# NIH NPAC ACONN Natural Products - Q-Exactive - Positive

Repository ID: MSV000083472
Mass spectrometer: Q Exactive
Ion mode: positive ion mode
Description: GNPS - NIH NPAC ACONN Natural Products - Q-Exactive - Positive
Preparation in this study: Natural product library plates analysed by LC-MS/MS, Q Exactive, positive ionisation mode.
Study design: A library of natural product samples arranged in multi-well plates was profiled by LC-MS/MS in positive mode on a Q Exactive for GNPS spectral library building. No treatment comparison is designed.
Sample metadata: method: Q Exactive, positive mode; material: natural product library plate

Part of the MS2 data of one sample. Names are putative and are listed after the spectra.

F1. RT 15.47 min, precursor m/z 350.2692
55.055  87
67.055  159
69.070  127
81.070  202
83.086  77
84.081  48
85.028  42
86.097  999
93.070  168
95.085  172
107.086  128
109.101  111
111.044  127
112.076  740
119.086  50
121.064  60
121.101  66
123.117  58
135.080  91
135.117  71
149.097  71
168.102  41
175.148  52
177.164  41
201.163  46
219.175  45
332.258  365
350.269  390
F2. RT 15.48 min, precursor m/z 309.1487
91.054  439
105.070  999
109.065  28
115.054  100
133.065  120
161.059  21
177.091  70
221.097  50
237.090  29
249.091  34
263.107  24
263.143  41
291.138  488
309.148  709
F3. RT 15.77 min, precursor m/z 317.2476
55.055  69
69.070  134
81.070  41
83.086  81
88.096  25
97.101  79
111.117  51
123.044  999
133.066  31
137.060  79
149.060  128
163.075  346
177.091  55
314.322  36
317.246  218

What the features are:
F1 (350.2692): The ion is C21H36NO3+.
Peak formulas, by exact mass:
- 55.055 = C4H7+
- 67.055 = C5H7+
- 69.070 = C5H9+
- 81.070 = C6H9+
- 83.086 = C6H11+
- 84.081 = C5H10N+
- 85.028 = C4H5O2+
- 86.097 = C5H12N+
- 93.070 = C7H9+
- 95.085 = C7H11+
- 107.086 = C8H11+
- 109.101 = C8H13+
- 111.044 = C6H7O2+
- 112.076 = C6H10NO+
- 119.086 = C9H11+
- 121.064 = C8H9O+
- 121.101 = C9H13+
- 123.117 = C9H15+
- 135.080 = C9H11O+
- 135.117 = C10H15+
- 149.097 = C10H13O+
- 168.102 = C9H14NO2+
- 175.148 = C13H19+
- 177.164 = C13H21+
- 201.163 = C15H21+
- 219.175 = C15H23O+
- 332.258 = C21H34NO2+
- 350.269 = C21H36NO3+ (precursor)
F2 (309.1487): The ion is C20H21O3+.
Peak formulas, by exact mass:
- 91.054 = C7H7+
- 105.070 = C8H9+
- 115.054 = C9H7+
- 133.065 = C9H9O+
- 177.091 = C11H13O2+
- 221.097 = C16H13O+
- 263.143 = C19H19O+
- 291.138 = C20H19O2+
- 309.148 = C20H21O3+ (precursor)
F3 (317.2476): The ion is C21H33O2+.
Peak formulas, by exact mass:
- 55.055 = C4H7+
- 69.070 = C5H9+
- 81.070 = C6H9+
- 83.086 = C6H11+
- 97.101 = C7H13+
- 111.117 = C8H15+
- 123.044 = C7H7O2+
- 137.060 = C8H9O2+
- 149.060 = C9H9O2+
- 163.075 = C10H11O2+
- 177.091 = C11H13O2+
- 317.246 = C21H33O2+ (precursor)
